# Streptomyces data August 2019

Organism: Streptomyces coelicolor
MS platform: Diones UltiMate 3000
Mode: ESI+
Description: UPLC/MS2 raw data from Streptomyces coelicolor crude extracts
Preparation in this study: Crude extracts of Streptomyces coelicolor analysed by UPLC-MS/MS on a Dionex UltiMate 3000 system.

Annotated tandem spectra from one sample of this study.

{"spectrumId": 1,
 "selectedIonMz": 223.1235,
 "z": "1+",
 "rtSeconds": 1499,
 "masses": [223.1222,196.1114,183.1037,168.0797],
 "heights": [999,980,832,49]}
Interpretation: Likely formula C15H14N2 ([M+H]+, ion C15H15N2+). Estimated probability 0.99.
Peaks:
168.0797: C12H10N+ loss of C3H5N
183.1037: C13H13N+•
196.1114: C14H14N+ loss of HCN
223.1222: C15H15N2+ (precursor)

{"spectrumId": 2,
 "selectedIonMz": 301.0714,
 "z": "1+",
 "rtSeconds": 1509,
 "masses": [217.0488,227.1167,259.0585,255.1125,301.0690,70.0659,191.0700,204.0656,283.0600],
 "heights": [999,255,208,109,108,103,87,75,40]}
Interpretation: Unknown.

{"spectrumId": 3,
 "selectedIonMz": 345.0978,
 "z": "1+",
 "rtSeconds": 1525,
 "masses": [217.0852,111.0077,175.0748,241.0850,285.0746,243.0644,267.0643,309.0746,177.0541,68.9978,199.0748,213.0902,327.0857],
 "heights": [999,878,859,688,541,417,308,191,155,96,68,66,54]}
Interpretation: The ion is C18H17O7+. Estimated probability 0.98.
Peaks:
68.9978: C3HO2+
111.0077: C5H3O3+
175.0748: C11H11O2+ loss of C7H6O5
177.0541: C10H9O3+ loss of C8H8O4
199.0748: C13H11O2+ loss of C5H6O5
213.0902: C14H13O2+ loss of C4H4O5
217.0852: C13H13O3+ loss of C5H4O4
241.0850: C15H13O3+ loss of C3H4O4
243.0644: C14H11O4+ loss of C4H6O3
267.0643: C16H11O4+ loss of C2H6O3
285.0746: C16H13O5+ loss of C2H4O2
309.0746: C18H13O5+ loss of 2 H2O
327.0857: C18H15O6+ loss of H2O

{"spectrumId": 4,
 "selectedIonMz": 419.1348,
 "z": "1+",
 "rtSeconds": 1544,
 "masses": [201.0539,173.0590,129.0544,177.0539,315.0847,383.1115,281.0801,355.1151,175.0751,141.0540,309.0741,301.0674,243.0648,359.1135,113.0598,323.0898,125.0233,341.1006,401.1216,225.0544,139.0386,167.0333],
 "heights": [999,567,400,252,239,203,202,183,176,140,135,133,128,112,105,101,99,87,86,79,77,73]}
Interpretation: Likely formula C21H22O9 ([M+H]+, ion C21H23O9+). Estimated probability 0.94.
Peaks:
113.0598: C6H9O2+
125.0233: C6H5O3+
129.0544: C6H9O3+
139.0386: C7H7O3+
141.0540: C7H9O3+
167.0333: C8H7O4+
173.0590: C11H9O2+
175.0751: C11H11O2+
177.0539: C10H9O3+
201.0539: C12H9O3+
225.0544: C14H9O3+ loss of C7H14O6
243.0648: C14H11O4+ loss of C7H12O5
281.0801: C17H13O4+ loss of C4H10O5
309.0741: C18H13O5+ loss of C3H10O4
315.0847: C17H15O6+ loss of C4H8O3
323.0898: C19H15O5+ loss of C2H8O4
341.1006: C19H17O6+ loss of C2H6O3
355.1151: C20H19O6+ loss of CH2O2 + H2O
359.1135: C19H19O7+ loss of C2H4O2
383.1115: C21H19O7+ loss of 2 H2O
401.1216: C21H21O8+ loss of H2O

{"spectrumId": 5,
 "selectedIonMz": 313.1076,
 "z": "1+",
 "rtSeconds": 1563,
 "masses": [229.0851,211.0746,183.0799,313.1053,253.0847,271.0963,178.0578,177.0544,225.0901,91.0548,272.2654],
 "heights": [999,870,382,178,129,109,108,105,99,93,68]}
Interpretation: Likely formula C18H16O5 ([M+H]+, ion C18H17O5+). Estimated probability 0.89.
Peaks:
91.0548: C7H7+
177.0544: C10H9O3+ loss of C8H8O2
183.0799: C13H11O+ loss of C5H6O4
211.0746: C14H11O2+ loss of C4H6O3
225.0901: C15H13O2+ loss of C3H4O3
229.0851: C14H13O3+ loss of C4H4O2
253.0847: C16H13O3+ loss of C2H4O2
271.0963: C16H15O4+ loss of C2H2O
313.1053: C18H17O5+ (precursor)

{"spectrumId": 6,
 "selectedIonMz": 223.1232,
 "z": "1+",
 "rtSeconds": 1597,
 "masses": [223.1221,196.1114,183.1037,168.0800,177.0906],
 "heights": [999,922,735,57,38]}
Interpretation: Likely formula C15H14N2 ([M+H]+, ion C15H15N2+). Estimated probability 0.99.
Peaks:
168.0800: C12H10N+ loss of C3H5N
183.1037: C13H13N+•
196.1114: C14H14N+ loss of HCN
223.1221: C15H15N2+ (precursor)

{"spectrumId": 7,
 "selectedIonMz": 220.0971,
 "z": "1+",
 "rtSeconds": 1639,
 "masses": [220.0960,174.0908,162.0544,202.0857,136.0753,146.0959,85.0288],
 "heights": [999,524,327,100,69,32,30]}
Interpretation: The ion is C12H14NO3+. Estimated probability 1.00.
Peaks:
85.0288: C4H5O2+ loss of C8H9NO
136.0753: C8H10NO+ loss of C4H4O2
146.0959: C10H12N+ loss of C2H2O3
162.0544: C9H8NO2+ loss of C3H6O
174.0908: C11H12NO+ loss of CH2O2
202.0857: C12H12NO2+ loss of H2O
220.0960: C12H14NO3+ (precursor)

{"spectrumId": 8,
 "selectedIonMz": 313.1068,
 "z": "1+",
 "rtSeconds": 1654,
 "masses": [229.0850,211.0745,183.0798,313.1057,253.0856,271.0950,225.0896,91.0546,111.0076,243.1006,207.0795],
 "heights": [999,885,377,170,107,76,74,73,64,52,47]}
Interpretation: Likely formula C18H16O5 ([M+H]+, ion C18H17O5+). Estimated probability 0.91.
Peaks:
91.0546: C7H7+
111.0076: C5H3O3+
183.0798: C13H11O+ loss of C5H6O4
207.0795: C15H11O+ loss of C3H6O4
211.0745: C14H11O2+ loss of C4H6O3
225.0896: C15H13O2+ loss of C3H4O3
229.0850: C14H13O3+ loss of C4H4O2
243.1006: C15H15O3+ loss of C3H2O2
253.0856: C16H13O3+ loss of C2H4O2
271.0950: C16H15O4+ loss of C2H2O
313.1057: C18H17O5+ (precursor)

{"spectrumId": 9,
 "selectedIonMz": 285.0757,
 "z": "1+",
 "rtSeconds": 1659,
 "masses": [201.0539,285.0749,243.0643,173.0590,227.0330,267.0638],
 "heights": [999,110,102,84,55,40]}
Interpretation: The ion is C16H13O5+. Possibly formed in the source. Estimated probability 1.00.
Peaks:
173.0590: C11H9O2+ loss of C5H4O3
201.0539: C12H9O3+ loss of C4H4O2
227.0330: C13H7O4+ loss of C3H6O
243.0643: C14H11O4+ loss of C2H2O
267.0638: C16H11O4+ loss of H2O
285.0749: C16H13O5+ (precursor)

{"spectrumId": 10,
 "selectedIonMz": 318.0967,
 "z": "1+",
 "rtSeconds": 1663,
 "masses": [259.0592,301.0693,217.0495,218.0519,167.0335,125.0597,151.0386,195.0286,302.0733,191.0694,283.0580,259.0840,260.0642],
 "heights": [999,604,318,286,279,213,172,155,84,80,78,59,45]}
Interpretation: Likely formula C16H12O6 ([M+NH4]+, ion C16H16NO6+). Estimated probability 0.97.
Peaks:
125.0597: C7H9O2+ loss of C9H7NO4
151.0386: C8H7O3+ loss of C8H9NO3
167.0335: C8H7O4+ loss of C8H9NO2
191.0694: C11H11O3+ loss of C5H5NO3
195.0286: C9H7O5+ loss of C7H9NO
217.0495: C12H9O4+ loss of C4H7NO2
259.0592: C14H11O5+ loss of C2H5NO
283.0580: C16H11O5+ loss of H2O + NH3
301.0693: C16H13O6+ loss of NH3
Possible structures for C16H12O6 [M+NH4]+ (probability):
AnhydroSEK4b, Cc1cc(O)cc2oc(Cc3cc(O)cc(=O)o3)cc(=O)c12 (19%)
Cc1cc(O)cc2c1C(=O)Oc1ccc(C(=O)O)c(C)c1O2 (in silico) (3%)
not listed (78%)

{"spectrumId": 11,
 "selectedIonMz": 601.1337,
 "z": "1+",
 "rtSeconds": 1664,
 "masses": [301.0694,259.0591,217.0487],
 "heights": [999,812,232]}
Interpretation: The ion is C32H25O12+. Estimated probability 0.94.
Peaks:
217.0487: C12H9O4+
259.0591: C14H11O5+
301.0694: C16H13O6+

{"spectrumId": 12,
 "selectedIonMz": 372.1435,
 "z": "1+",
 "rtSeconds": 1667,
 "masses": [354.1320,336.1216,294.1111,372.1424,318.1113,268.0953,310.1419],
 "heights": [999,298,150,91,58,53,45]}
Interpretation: Likely formula C20H21NO6 ([M+H]+, ion C20H22NO6+). Estimated probability 0.76.
Peaks:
268.0953: C16H14NO3+ loss of C4H8O3
294.1111: C18H16NO3+ loss of C2H6O3
310.1419: C19H20NO3+ loss of CH2O3
318.1113: C20H16NO3+ loss of 3 H2O
336.1216: C20H18NO4+ loss of 2 H2O
354.1320: C20H20NO5+ loss of H2O
372.1424: C20H22NO6+ (precursor)
Possible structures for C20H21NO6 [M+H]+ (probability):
Divergolide M, CCC(C=CC(=O)O)CCC(=O)c1c(O)c(C)cc2c1C(=O)C=C(N)C2=O (17%)
O=C(O)CCc1ccccc1CC1C2CCC(O2)C1c1nc(C(=O)O)co1 (4%)
not listed (79%)

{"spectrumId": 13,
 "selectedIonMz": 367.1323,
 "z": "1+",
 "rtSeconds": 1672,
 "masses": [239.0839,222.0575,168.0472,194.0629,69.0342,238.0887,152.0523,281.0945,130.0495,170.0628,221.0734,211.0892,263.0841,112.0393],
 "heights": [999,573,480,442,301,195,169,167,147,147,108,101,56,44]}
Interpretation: Likely formula C17H22N2O5S ([M+H]+, ion C17H23N2O5S+). Estimated probability 0.93.
Peaks:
69.0342: C4H5O+
112.0393: C5H6NO2+
130.0495: C5H8NO3+
152.0523: C8H10NS+
168.0472: C8H10NOS+ loss of C9H13NO4
170.0628: C8H12NOS+ loss of C9H11NO4
194.0629: C10H12NOS+ loss of C7H11NO4
211.0892: C10H15N2OS+ loss of C7H8O4
221.0734: C11H13N2OS+ loss of C6H10O4
222.0575: C11H12NO2S+ loss of C6H11NO3
238.0887: C12H16NO2S+ loss of C5H7NO3
239.0839: C11H15N2O2S+ loss of C6H8O3
263.0841: C13H15N2O2S+ loss of C4H8O3
281.0945: C13H17N2O3S+ loss of C4H6O2

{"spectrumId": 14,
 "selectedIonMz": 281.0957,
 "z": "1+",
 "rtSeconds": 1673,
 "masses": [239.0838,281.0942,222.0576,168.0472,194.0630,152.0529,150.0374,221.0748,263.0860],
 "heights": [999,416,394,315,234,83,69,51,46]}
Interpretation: The ion is C13H17N2O3S+. Estimated probability 1.00. Co-elutes with 13, which gives this ion as a fragment: possibly formed in the source.
Peaks:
150.0374: C8H8NS+ loss of C5H9NO3
152.0529: C8H10NS+ loss of C5H7NO3
168.0472: C8H10NOS+ loss of C5H7NO2
194.0630: C10H12NOS+ loss of C3H5NO2
221.0748: C11H13N2OS+ loss of C2H4O2
222.0576: C11H12NO2S+ loss of C2H5NO
239.0838: C11H15N2O2S+ loss of C2H2O
281.0942: C13H17N2O3S+ (precursor)

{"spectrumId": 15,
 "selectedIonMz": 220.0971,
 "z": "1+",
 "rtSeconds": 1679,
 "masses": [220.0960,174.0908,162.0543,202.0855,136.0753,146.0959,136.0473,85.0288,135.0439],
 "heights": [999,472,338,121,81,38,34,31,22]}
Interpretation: The ion is C12H14NO3+. Estimated probability 1.00.
Peaks:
85.0288: C4H5O2+ loss of C8H9NO
135.0439: C8H7O2+ loss of C4H7NO
136.0753: C8H10NO+ loss of C4H4O2
146.0959: C10H12N+ loss of C2H2O3
162.0543: C9H8NO2+ loss of C3H6O
174.0908: C11H12NO+ loss of CH2O2
202.0855: C12H12NO2+ loss of H2O
220.0960: C12H14NO3+ (precursor)

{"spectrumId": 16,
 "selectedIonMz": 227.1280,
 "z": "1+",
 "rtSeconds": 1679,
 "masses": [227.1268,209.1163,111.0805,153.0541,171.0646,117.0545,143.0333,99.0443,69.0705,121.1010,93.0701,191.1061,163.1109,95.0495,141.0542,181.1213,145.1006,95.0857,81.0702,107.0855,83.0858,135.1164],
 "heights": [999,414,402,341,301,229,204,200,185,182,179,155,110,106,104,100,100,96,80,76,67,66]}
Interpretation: Likely formula C12H18O4 ([M+H]+, ion C12H19O4+). Estimated probability 0.98.
Peaks:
69.0705: C5H9+ loss of C7H10O4
81.0702: C6H9+ loss of C6H10O4
83.0858: C6H11+ loss of C6H8O4
93.0701: C7H9+ loss of C5H10O4
95.0495: C6H7O+ loss of C6H12O3
95.0857: C7H11+ loss of C5H8O4
99.0443: C5H7O2+ loss of C7H12O2
107.0855: C8H11+ loss of C4H8O4
111.0805: C7H11O+ loss of C5H8O3
117.0545: C5H9O3+ loss of C7H10O
121.1010: C9H13+ loss of C3H6O4
135.1164: C10H15+ loss of C2H4O4
141.0542: C7H9O3+ loss of C5H10O
143.0333: C6H7O4+ loss of C6H12
145.1006: C11H13+ loss of CH6O4
153.0541: C8H9O3+ loss of C4H10O
163.1109: C11H15O+ loss of CH2O2 + H2O
171.0646: C8H11O4+ loss of C4H8
181.1213: C11H17O2+ loss of CH2O2
191.1061: C12H15O2+ loss of 2 H2O
209.1163: C12H17O3+ loss of H2O
227.1268: C12H19O4+ (precursor)

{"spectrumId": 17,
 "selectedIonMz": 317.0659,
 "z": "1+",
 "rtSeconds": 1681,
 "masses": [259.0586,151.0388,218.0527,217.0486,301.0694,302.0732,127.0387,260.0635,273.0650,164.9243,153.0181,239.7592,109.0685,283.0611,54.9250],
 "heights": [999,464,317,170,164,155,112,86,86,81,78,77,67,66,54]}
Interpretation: The ion is C16H13O7+. Estimated probability 1.00.
Peaks:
127.0387: C6H7O3+ loss of C10H6O4
151.0388: C8H7O3+ loss of C8H6O4
153.0181: C7H5O4+ loss of C9H8O3
217.0486: C12H9O4+ loss of C4H4O3
259.0586: C14H11O5+ loss of C2H2O2

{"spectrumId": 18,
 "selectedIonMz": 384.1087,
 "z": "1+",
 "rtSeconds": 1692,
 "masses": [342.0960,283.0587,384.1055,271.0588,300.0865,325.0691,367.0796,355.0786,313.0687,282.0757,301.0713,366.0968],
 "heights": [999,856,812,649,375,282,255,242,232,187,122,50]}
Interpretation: Best ion formula, uncertain: C20H18NO7+. Estimated probability 0.81.
Peaks:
271.0588: C15H11O5+ loss of C5H7NO2
282.0757: C16H12NO4+ loss of C4H6O3
283.0587: C16H11O5+ loss of C4H7NO2
300.0865: C16H14NO5+ loss of C4H4O2
301.0713: C16H13O6+ loss of C4H5NO
313.0687: C17H13O6+ loss of C3H5NO
325.0691: C18H13O6+ loss of C2H5NO
342.0960: C18H16NO6+ loss of C2H2O
355.0786: C19H15O7+ loss of CH3N
366.0968: C20H16NO6+ loss of H2O
367.0796: C20H15O7+ loss of NH3
384.1055: C20H18NO7+ (precursor)

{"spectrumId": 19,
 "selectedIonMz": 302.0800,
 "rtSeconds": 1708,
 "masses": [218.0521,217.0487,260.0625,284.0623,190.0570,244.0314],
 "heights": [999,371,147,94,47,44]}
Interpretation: No confident match or formula.

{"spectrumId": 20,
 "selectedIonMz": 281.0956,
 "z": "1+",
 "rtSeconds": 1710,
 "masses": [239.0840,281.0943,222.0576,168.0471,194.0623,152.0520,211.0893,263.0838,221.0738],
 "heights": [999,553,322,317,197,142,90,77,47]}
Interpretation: The ion is C13H17N2O3S+. Estimated probability 1.00.
Peaks:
152.0520: C8H10NS+ loss of C5H7NO3
168.0471: C8H10NOS+ loss of C5H7NO2
194.0623: C10H12NOS+ loss of C3H5NO2
211.0893: C10H15N2OS+ loss of C3H2O2
221.0738: C11H13N2OS+ loss of C2H4O2
222.0576: C11H12NO2S+ loss of C2H5NO
239.0840: C11H15N2O2S+ loss of C2H2O
263.0838: C13H15N2O2S+ loss of H2O
281.0943: C13H17N2O3S+ (precursor)

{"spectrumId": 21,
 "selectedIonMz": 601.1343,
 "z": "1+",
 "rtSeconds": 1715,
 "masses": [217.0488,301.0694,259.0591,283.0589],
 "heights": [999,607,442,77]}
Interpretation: The ion is C32H25O12+. Estimated probability 0.94.
Peaks:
217.0488: C12H9O4+
259.0591: C14H11O5+
283.0589: C16H11O5+
301.0694: C16H13O6+

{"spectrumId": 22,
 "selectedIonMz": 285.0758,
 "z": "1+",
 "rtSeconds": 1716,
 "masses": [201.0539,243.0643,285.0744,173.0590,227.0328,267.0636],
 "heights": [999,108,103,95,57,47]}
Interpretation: Likely formula C16H12O5 ([M+H]+, ion C16H13O5+). Estimated probability 0.97.
Peaks:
173.0590: C11H9O2+ loss of C5H4O3
201.0539: C12H9O3+ loss of C4H4O2
227.0328: C13H7O4+ loss of C3H6O
243.0643: C14H11O4+ loss of C2H2O
267.0636: C16H11O4+ loss of H2O
285.0744: C16H13O5+ (precursor)
Possible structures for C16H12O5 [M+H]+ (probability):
5-[(4-hydroxy-6-oxopyran-2-yl)methyl]-2-methylchromen-4-one, Cc1cc(=O)c2c(Cc3cc(O)cc(=O)o3)cccc2o1 (36%)
Dehydromutactin, Cc1cc(O)c2c(O)cccc2c1-c1cc(O)cc(=O)o1 (12%)
not listed (52%)

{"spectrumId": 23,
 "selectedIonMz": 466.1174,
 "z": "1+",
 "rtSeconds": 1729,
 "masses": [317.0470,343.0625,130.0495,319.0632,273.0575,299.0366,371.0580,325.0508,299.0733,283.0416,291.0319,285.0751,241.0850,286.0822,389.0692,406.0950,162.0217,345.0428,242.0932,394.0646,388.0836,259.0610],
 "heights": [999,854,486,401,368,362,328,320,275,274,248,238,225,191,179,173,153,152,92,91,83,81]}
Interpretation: Likely formula C21H23NO9S ([M+H]+, ion C21H24NO9S+). Estimated probability 0.96.
Peaks:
130.0495: C5H8NO3+
162.0217: C5H8NO3S+
241.0850: C15H13O3+
259.0610: C14H11O5+
273.0575: C15H13O3S+ loss of C6H11NO6
283.0416: C16H11O3S+ loss of C5H13NO6
285.0751: C16H13O5+ loss of C5H11NO4S
291.0319: C14H11O5S+ loss of C7H13NO4
299.0366: C16H11O4S+ loss of C5H13NO5
299.0733: C17H15O3S+ loss of C4H9NO6
317.0470: C16H13O5S+ loss of C5H11NO4
319.0632: C16H15O5S+ loss of C5H9NO4
325.0508: C18H13O4S+ loss of C3H11NO5
343.0625: C18H15O5S+ loss of C3H9NO4
345.0428: C17H13O6S+ loss of C4H11NO3
371.0580: C19H15O6S+ loss of C2H9NO3
388.0836: C19H18NO6S+ loss of C2H6O3
389.0692: C19H17O7S+ loss of C2H7NO2
406.0950: C19H20NO7S+ loss of C2H4O2

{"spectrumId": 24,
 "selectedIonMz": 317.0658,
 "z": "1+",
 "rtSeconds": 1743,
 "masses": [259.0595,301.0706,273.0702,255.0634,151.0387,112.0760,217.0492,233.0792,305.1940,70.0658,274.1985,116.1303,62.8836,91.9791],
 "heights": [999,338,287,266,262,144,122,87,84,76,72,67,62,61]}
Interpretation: The ion is C16H13O7+. Estimated probability 0.99.
Peaks:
151.0387: C8H7O3+ loss of C8H6O4
217.0492: C12H9O4+ loss of C4H4O3
233.0792: C13H13O4+ loss of C3O3
255.0634: C15H11O4+ loss of CH2O3
259.0595: C14H11O5+ loss of C2H2O2

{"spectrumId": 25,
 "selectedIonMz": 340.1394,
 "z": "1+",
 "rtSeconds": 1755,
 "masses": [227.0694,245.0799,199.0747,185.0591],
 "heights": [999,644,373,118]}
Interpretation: Likely formula C16H18O7 ([M+NH4]+, ion C16H22NO7+). Estimated probability 0.99.
Peaks:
185.0591: C12H9O2+ loss of C4H13NO5
199.0747: C13H11O2+ loss of C3H11NO5
227.0694: C14H11O3+ loss of C2H11NO4
245.0799: C14H13O4+ loss of C2H9NO3
